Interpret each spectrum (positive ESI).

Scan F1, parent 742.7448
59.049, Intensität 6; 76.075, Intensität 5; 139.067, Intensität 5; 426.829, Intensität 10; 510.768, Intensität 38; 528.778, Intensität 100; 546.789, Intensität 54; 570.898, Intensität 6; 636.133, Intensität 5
No confident match or formula.

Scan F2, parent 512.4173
89.060, Intensität 73 "C4H9O2+"; 133.086, Intensität 100 "C6H13O3+"; 177.112, Intensität 32 "C8H17O4+"; 186.065, Intensität 5; 233.177, Intensität 7; 256.263, Intensität 11 "C16H34NO+"; 264.957, Intensität 5; 283.265, Intensität 7; 327.202, Intensität 73 "C14H31O8+"
Ion C26H58NO8+, likely [M+NH4]+ of C26H54O8; structure open. Likely class: Organooxygen compounds. (p = 0.95).
Candidates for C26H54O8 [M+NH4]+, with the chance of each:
  Dodecylheptaglycol, CCCCCCCCCCCCOCCOCCOCCOCCOCCOCCOCCO: 30%
  CCCCCCCCCCC(C)OCCOCCOCCOCCOCCOCCOCCO (in silico): 5%
  none of these: 65%

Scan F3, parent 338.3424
57.070, Intensität 9 "C4H9+"; 69.070, Intensität 12 "C5H9+"; 71.086, Intensität 9 "C5H11+"; 81.070, Intensität 8 "C6H9+"; 83.086, Intensität 22 "C6H11+"; 95.086, Intensität 20 "C7H11+"; 97.101, Intensität 8 "C7H13+"; 109.102, Intensität 9 "C8H13+"; 111.117, Intensität 8 "C8H15+"; 123.117, Intensität 9 "C9H15+"; 149.132, Intensität 8 "C11H17+"; 303.305, Intensität 25 "C22H39+ (loss of H2O + NH3)"; 321.316, Intensität 35 "C22H41O+ (loss of NH3)"; 338.343, Intensität 100 "C22H44NO+ precursor"
Ion C22H44NO+, likely [M+H]+ of C22H43NO; structure open. Likely class: Fatty Acyls. (p = 0.96).

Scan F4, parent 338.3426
57.070, Intensität 6 "C4H9+"; 71.086, Intensität 6 "C5H11+"; 81.070, Intensität 8 "C6H9+"; 83.086, Intensität 19 "C6H11+"; 95.086, Intensität 19 "C7H11+"; 97.101, Intensität 25 "C7H13+"; 109.101, Intensität 6 "C8H13+"; 111.117, Intensität 20 "C8H15+"; 114.092, Intensität 15 "C6H12NO+"; 121.101, Intensität 7 "C9H13+"; 149.132, Intensität 6 "C11H17+"; 303.304, Intensität 31 "C22H39+ (loss of H2O + NH3)"; 321.314, Intensität 29 "C22H41O+ (loss of NH3)"; 338.342, Intensität 100 "C22H44NO+ precursor"
Ion C22H44NO+, likely [M+H]+ of C22H43NO; structure open. Likely class: Fatty Acyls. (p = 0.96).

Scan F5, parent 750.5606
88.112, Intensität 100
Unassigned.

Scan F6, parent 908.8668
106.980, Intensität 22; 218.033, Intensität 23; 379.699, Intensität 24; 404.675, Intensität 29; 523.476, Intensität 42; 607.569, Intensität 97 "C39H75O4+"; 635.596, Intensität 100 "C41H79O4+"
[M+NH4]+ of TG 54:0, C57H110O6 (rule-based lipid annotation).

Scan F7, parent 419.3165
57.070, Intensität 38 "C4H9+"; 71.086, Intensität 100 "C5H11+"; 85.101, Intensität 69 "C6H13+"; 107.049, Intensität 5 "C7H7O+"; 149.023, Intensität 99 "C8H5O3+"; 207.099, Intensität 18; 283.149, Intensität 5
C26H43O4+ fits the precursor and fragments; [M+H]+ of C26H42O4. Structure not assigned.

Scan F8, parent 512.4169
79.113, Intensität 4; 84.087, Intensität 5; 89.060, Intensität 71 "C4H9O2+"; 91.054, Intensität 5 "C7H7+"; 133.086, Intensität 100 "C6H13O3+"; 165.081, Intensität 5; 177.112, Intensität 26 "C8H17O4+"; 219.125, Intensität 5; 256.264, Intensität 10 "C16H34NO+"; 327.202, Intensität 68 "C14H31O8+"; 386.064, Intensität 5
Ion C26H58NO8+, likely [M+NH4]+ of C26H54O8; structure open. Likely class: Organooxygen compounds. (p = 0.95).
Candidates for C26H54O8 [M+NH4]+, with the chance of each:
  Dodecylheptaglycol, CCCCCCCCCCCCOCCOCCOCCOCCOCCOCCOCCO: 30%
  CCCCCCCCCCC(C)OCCOCCOCCOCCOCCOCCOCCO (in silico): 5%
  none of these: 65%

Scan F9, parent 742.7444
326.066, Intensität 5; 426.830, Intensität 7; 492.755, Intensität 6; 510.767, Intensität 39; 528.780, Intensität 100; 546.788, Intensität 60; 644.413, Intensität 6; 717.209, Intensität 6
Unknown.

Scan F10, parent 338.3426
57.070, Intensität 9 "C4H9+"; 69.070, Intensität 8 "C5H9+"; 71.086, Intensität 9 "C5H11+"; 83.086, Intensität 21 "C6H11+"; 95.086, Intensität 10 "C7H11+"; 97.101, Intensität 21 "C7H13+"; 109.101, Intensität 6 "C8H13+"; 111.117, Intensität 7 "C8H15+"; 121.101, Intensität 7 "C9H13+"; 135.117, Intensität 8 "C10H15+"; 163.148, Intensität 6 "C12H19+"; 303.304, Intensität 33 "C22H39+ (loss of H2O + NH3)"; 321.315, Intensität 29 "C22H41O+ (loss of NH3)"; 338.342, Intensität 100 "C22H44NO+ precursor"
Ion C22H44NO+, likely [M+H]+ of C22H43NO; structure open. Likely class: Fatty Acyls. (p = 0.95).

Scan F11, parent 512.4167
89.060, Intensität 91 "C4H9O2+"; 133.086, Intensität 100 "C6H13O3+"; 171.163, Intensität 5; 177.112, Intensität 50 "C8H17O4+"; 221.138, Intensität 8 "C10H21O5+"; 236.126, Intensität 6; 239.149, Intensität 6 "C10H23O6+"; 256.263, Intensität 13 "C16H34NO+"; 327.202, Intensität 85 "C14H31O8+"
Ion C26H58NO8+, likely [M+NH4]+ of C26H54O8; structure open. Likely class: Organooxygen compounds. (p = 0.95).
Candidates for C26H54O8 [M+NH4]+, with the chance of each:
  Dodecylheptaglycol, CCCCCCCCCCCCOCCOCCOCCOCCOCCOCCOCCO: 30%
  CCCCCCCCCCC(C)OCCOCCOCCOCCOCCOCCOCCO (in silico): 5%
  none of these: 65%

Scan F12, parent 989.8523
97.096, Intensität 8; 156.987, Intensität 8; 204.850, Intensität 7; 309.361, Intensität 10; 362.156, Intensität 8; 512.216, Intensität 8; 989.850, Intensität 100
Unassigned.

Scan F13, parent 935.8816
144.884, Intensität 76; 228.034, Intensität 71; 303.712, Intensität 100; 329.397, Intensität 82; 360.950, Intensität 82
Not annotated.

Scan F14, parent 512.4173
75.890, Intensität 4; 89.060, Intensität 68 "C4H9O2+"; 126.147, Intensität 5; 133.086, Intensität 100 "C6H13O3+"; 149.162, Intensität 5; 177.112, Intensität 30 "C8H17O4+"; 221.140, Intensität 6; 256.265, Intensität 11; 327.201, Intensität 77 "C14H31O8+"; 370.955, Intensität 6
Ion C26H58NO8+, likely [M+NH4]+ of C26H54O8; structure open. Likely class: Organooxygen compounds. (p = 0.95).
Candidates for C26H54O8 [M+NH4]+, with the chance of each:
  Dodecylheptaglycol, CCCCCCCCCCCCOCCOCCOCCOCCOCCOCCOCCO: 30%
  CCCCCCCCCCC(C)OCCOCCOCCOCCOCCOCCOCCO (in silico): 5%
  none of these: 65%

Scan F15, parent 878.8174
577.519, Intensität 100 "C37H69O4+"; 579.535, Intensität 51 "C37H71O4+"; 605.549, Intensität 99 "C39H73O4+"; 739.005, Intensität 26; 808.254, Intensität 30
triacylglycerol; TG 52:1; C55H104O6; [M+NH4]+.

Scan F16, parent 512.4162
59.049, Intensität 7 "C3H7O+"; 89.060, Intensität 90 "C4H9O2+"; 90.893, Intensität 5; 133.086, Intensität 100 "C6H13O3+"; 177.112, Intensität 47 "C8H17O4+"; 239.149, Intensität 7 "C10H23O6+"; 248.729, Intensität 6; 256.264, Intensität 32 "C16H34NO+"; 283.265, Intensität 12; 318.862, Intensität 7; 327.202, Intensität 93 "C14H31O8+"
Ion formula C26H58NO8+; adduct and structure open. Likely class: Organooxygen compounds. (p = 0.99).

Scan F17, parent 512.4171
89.060, Intensität 84 "C4H9O2+"; 98.999, Intensität 5; 121.939, Intensität 5; 133.086, Intensität 100 "C6H13O3+"; 177.113, Intensität 30 "C8H17O4+"; 256.264, Intensität 9 "C16H34NO+"; 283.176, Intensität 6 "C12H27O7+"; 283.265, Intensität 7; 327.202, Intensität 78 "C14H31O8+"; 334.945, Intensität 7; 380.352, Intensität 6 "C24H46NO2+"
Ion C26H58NO8+, likely [M+NH4]+ of C26H54O8; structure open. Likely class: Organooxygen compounds. (p = 0.95).
Candidates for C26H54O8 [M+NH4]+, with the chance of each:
  Dodecylheptaglycol, CCCCCCCCCCCCOCCOCCOCCOCCOCCOCCOCCO: 30%
  CCCCCCCCCCC(C)OCCOCCOCCOCCOCCOCCOCCO (in silico): 5%
  none of these: 65%

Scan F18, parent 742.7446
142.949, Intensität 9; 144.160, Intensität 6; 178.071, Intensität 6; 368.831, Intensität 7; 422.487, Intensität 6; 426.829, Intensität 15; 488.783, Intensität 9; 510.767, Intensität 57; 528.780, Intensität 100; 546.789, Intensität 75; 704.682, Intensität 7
Unassigned.

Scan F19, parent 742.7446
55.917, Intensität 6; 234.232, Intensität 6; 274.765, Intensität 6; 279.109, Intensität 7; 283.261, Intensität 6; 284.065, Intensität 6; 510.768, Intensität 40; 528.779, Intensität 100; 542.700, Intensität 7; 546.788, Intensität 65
No annotation.

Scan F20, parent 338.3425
57.070, Intensität 16 "C4H9+"; 69.070, Intensität 18 "C5H9+"; 71.086, Intensität 7 "C5H11+"; 81.070, Intensität 7 "C6H9+"; 83.086, Intensität 25 "C6H11+"; 95.086, Intensität 16 "C7H11+"; 97.102, Intensität 31 "C7H13+"; 111.117, Intensität 14 "C8H15+"; 114.092, Intensität 9 "C6H12NO+"; 135.117, Intensität 13 "C10H15+"; 163.148, Intensität 7 "C12H19+"; 303.305, Intensität 24 "C22H39+ (loss of H2O + NH3)"; 321.316, Intensität 35 "C22H41O+ (loss of NH3)"; 338.343, Intensität 100 "C22H44NO+ precursor"
Ion C22H44NO+, likely [M+H]+ of C22H43NO; structure open. Likely class: Fatty Acyls. (p = 0.95).

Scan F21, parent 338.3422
57.070, Intensität 11 "C4H9+"; 69.070, Intensität 15 "C5H9+"; 71.086, Intensität 7 "C5H11+"; 83.086, Intensität 25 "C6H11+"; 95.086, Intensität 17 "C7H11+"; 97.101, Intensität 26 "C7H13+"; 100.076, Intensität 11 "C5H10NO+"; 109.102, Intensität 8 "C8H13+"; 111.117, Intensität 13 "C8H15+"; 135.117, Intensität 7 "C10H15+"; 163.149, Intensität 6 "C12H19+"; 303.305, Intensität 24 "C22H39+ (loss of H2O + NH3)"; 321.314, Intensität 33 "C22H41O+ (loss of NH3)"; 338.342, Intensität 100 "C22H44NO+ precursor"
Ion C22H44NO+, likely [M+H]+ of C22H43NO; structure open. Likely class: Fatty Acyls. (p = 0.96).

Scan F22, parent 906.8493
88.112, Intensität 100; 240.182, Intensität 15; 262.049, Intensität 13; 275.179, Intensität 14 "C21H23+"; 282.007, Intensität 17; 301.065, Intensität 16; 422.125, Intensität 14; 474.775, Intensität 17; 551.142, Intensität 15; 605.552, Intensität 74 "C39H73O4+"; 607.566, Intensität 75 "C39H75O4+"; 685.181, Intensität 20; 816.142, Intensität 15; 885.034, Intensität 17
Ion formula C57H112NO6+; adduct and structure open. Likely class: Glycerolipids. (p = 1.00).

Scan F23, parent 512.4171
74.053, Intensität 5; 89.060, Intensität 92 "C4H9O2+"; 102.968, Intensität 4; 133.086, Intensität 100 "C6H13O3+"; 177.112, Intensität 39 "C8H17O4+"; 198.793, Intensität 6; 218.234, Intensität 5; 221.138, Intensität 6 "C10H21O5+"; 256.264, Intensität 22 "C16H34NO+"; 283.264, Intensität 24; 327.202, Intensität 83 "C14H31O8+"; 495.173, Intensität 6
Ion formula C26H58NO8+; adduct and structure open. Likely class: Organooxygen compounds. (p = 0.99).

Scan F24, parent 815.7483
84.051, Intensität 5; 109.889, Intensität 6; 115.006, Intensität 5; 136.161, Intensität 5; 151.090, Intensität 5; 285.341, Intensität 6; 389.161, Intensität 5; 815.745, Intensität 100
No confident match or formula.

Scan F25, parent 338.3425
57.070, Intensität 9 "C4H9+"; 69.070, Intensität 12 "C5H9+"; 81.070, Intensität 7 "C6H9+"; 83.086, Intensität 21 "C6H11+"; 95.086, Intensität 8 "C7H11+"; 97.101, Intensität 32 "C7H13+"; 109.101, Intensität 7 "C8H13+"; 111.117, Intensität 22 "C8H15+"; 135.117, Intensität 8 "C10H15+"; 149.133, Intensität 7 "C11H17+"; 163.149, Intensität 8 "C12H19+"; 303.305, Intensität 40 "C22H39+ (loss of H2O + NH3)"; 321.315, Intensität 41 "C22H41O+ (loss of NH3)"; 338.341, Intensität 100 "C22H44NO+ precursor"
Ion C22H44NO+, likely [M+H]+ of C22H43NO; structure open. Likely class: Fatty Acyls. (p = 0.95).

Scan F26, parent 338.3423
57.070, Intensität 9 "C4H9+"; 69.070, Intensität 18 "C5H9+"; 81.070, Intensität 19 "C6H9+"; 83.086, Intensität 17 "C6H11+"; 95.086, Intensität 15 "C7H11+"; 97.101, Intensität 21 "C7H13+"; 109.101, Intensität 8 "C8H13+"; 111.117, Intensität 14 "C8H15+"; 135.117, Intensität 8 "C10H15+"; 149.133, Intensität 8 "C11H17+"; 163.149, Intensität 7 "C12H19+"; 303.305, Intensität 26 "C22H39+ (loss of H2O + NH3)"; 321.316, Intensität 38 "C22H41O+ (loss of NH3)"; 338.342, Intensität 100 "C22H44NO+ precursor"
Ion C22H44NO+, likely [M+H]+ of C22H43NO; structure open. Likely class: Fatty Acyls. (p = 0.97).

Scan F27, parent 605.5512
57.070, Intensität 10 "C4H9+"; 67.054, Intensität 9 "C5H7+"; 69.070, Intensität 6 "C5H9+"; 71.086, Intensität 7 "C5H11+"; 81.070, Intensität 9 "C6H9+"; 83.086, Intensität 8 "C6H11+"; 85.102, Intensität 7 "C6H13+"; 95.086, Intensität 10 "C7H11+"; 97.101, Intensität 22 "C7H13+"; 109.101, Intensität 9 "C8H13+"; 121.101, Intensität 9 "C9H13+"; 123.117, Intensität 10 "C9H15+"; 265.252, Intensität 8 "C18H33O+"; 605.551, Intensität 100 "C39H73O4+ precursor"
Best ion formula, uncertain: C39H73O4+. Likely class: Glycerolipids. (p = 0.83).

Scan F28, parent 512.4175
61.010, Intensität 6; 82.095, Intensität 6; 89.060, Intensität 92 "C4H9O2+"; 133.086, Intensität 96 "C6H13O3+"; 177.112, Intensität 44 "C8H17O4+"; 204.060, Intensität 7; 213.783, Intensität 7; 231.733, Intensität 7; 239.149, Intensität 8 "C10H23O6+"; 256.264, Intensität 11 "C16H34NO+"; 283.174, Intensität 9 "C12H27O7+"; 283.263, Intensität 14; 327.201, Intensität 100 "C14H31O8+"; 375.653, Intensität 8
Ion C26H58NO8+, likely [M+NH4]+ of C26H54O8; structure open. Likely class: Organooxygen compounds. (p = 0.94).
Candidates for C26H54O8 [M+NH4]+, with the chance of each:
  Dodecylheptaglycol, CCCCCCCCCCCCOCCOCCOCCOCCOCCOCCOCCO: 30%
  CCCCCCCCCCC(C)OCCOCCOCCOCCOCCOCCOCCO (in silico): 5%
  none of these: 65%

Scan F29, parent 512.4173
87.084, Intensität 5; 87.972, Intensität 5; 89.060, Intensität 68 "C4H9O2+"; 92.106, Intensität 6; 133.086, Intensität 100 "C6H13O3+"; 163.181, Intensität 7; 177.113, Intensität 41 "C8H17O4+"; 195.172, Intensität 7; 256.264, Intensität 27 "C16H34NO+"; 264.974, Intensität 6; 272.947, Intensität 6; 283.264, Intensität 12; 327.202, Intensität 84 "C14H31O8+"; 411.894, Intensität 6
Ion formula C26H58NO8+; adduct and structure open. Likely class: Organooxygen compounds. (p = 0.99).

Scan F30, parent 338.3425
81.070, Intensität 8 "C6H9+"; 83.086, Intensität 20 "C6H11+"; 95.085, Intensität 6 "C7H11+"; 97.101, Intensität 21 "C7H13+"; 109.102, Intensität 6 "C8H13+"; 111.081, Intensität 6 "C7H11O+"; 111.117, Intensität 18 "C8H15+"; 114.092, Intensität 9 "C6H12NO+"; 121.101, Intensität 6 "C9H13+"; 135.117, Intensität 9 "C10H15+"; 149.132, Intensität 6 "C11H17+"; 303.305, Intensität 23 "C22H39+ (loss of H2O + NH3)"; 321.315, Intensität 24 "C22H41O+ (loss of NH3)"; 338.341, Intensität 100 "C22H44NO+ precursor"
Ion C22H44NO+, likely [M+H]+ of C22H43NO; structure open. Likely class: Fatty Acyls. (p = 0.97).

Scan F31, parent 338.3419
57.070, Intensität 9 "C4H9+"; 71.086, Intensität 8 "C5H11+"; 81.070, Intensität 7 "C6H9+"; 83.086, Intensität 26 "C6H11+"; 95.086, Intensität 21 "C7H11+"; 97.101, Intensität 26 "C7H13+"; 109.101, Intensität 8 "C8H13+"; 111.117, Intensität 10 "C8H15+"; 114.092, Intensität 7 "C6H12NO+"; 135.117, Intensität 20 "C10H15+"; 149.132, Intensität 8 "C11H17+"; 303.304, Intensität 44 "C22H39+ (loss of H2O + NH3)"; 321.315, Intensität 34 "C22H41O+ (loss of NH3)"; 338.341, Intensität 100 "C22H44NO+ precursor"
Ion C22H44NO+, likely [M+H]+ of C22H43NO; structure open. Likely class: Fatty Acyls. (p = 0.95).

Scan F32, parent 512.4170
62.041, Intensität 5; 89.060, Intensität 96 "C4H9O2+"; 133.086, Intensität 95 "C6H13O3+"; 135.103, Intensität 7; 177.112, Intensität 45 "C8H17O4+"; 256.264, Intensität 11 "C16H34NO+"; 283.263, Intensität 15; 292.748, Intensität 6; 327.201, Intensität 100 "C14H31O8+"
Ion C26H58NO8+, likely [M+NH4]+ of C26H54O8; structure open. Likely class: Organooxygen compounds. (p = 0.95).
Candidates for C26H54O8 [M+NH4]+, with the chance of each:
  Dodecylheptaglycol, CCCCCCCCCCCCOCCOCCOCCOCCOCCOCCOCCO: 30%
  CCCCCCCCCCC(C)OCCOCCOCCOCCOCCOCCOCCO (in silico): 5%
  none of these: 65%

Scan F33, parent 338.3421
57.070, Intensität 6 "C4H9+"; 69.070, Intensität 6 "C5H9+"; 81.070, Intensität 13 "C6H9+"; 83.086, Intensität 16 "C6H11+"; 95.086, Intensität 15 "C7H11+"; 97.101, Intensität 27 "C7H13+"; 109.101, Intensität 13 "C8H13+"; 111.117, Intensität 18 "C8H15+"; 123.117, Intensität 7 "C9H15+"; 135.117, Intensität 14 "C10H15+"; 149.133, Intensität 7 "C11H17+"; 303.305, Intensität 24 "C22H39+ (loss of H2O + NH3)"; 321.315, Intensität 31 "C22H41O+ (loss of NH3)"; 338.342, Intensität 100 "C22H44NO+ precursor"
Ion C22H44NO+, likely [M+H]+ of C22H43NO; structure open. Likely class: Fatty Acyls. (p = 0.96).

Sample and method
Species: Homo sapiens
MS platform: Thermo Q Exactive Orbitrap
Method: positive polarity, reversed-phase C18
Strain: LNCaP AI
Material: LNCaP AI cells
Extract: butanol-methanol (1:1)
Sample: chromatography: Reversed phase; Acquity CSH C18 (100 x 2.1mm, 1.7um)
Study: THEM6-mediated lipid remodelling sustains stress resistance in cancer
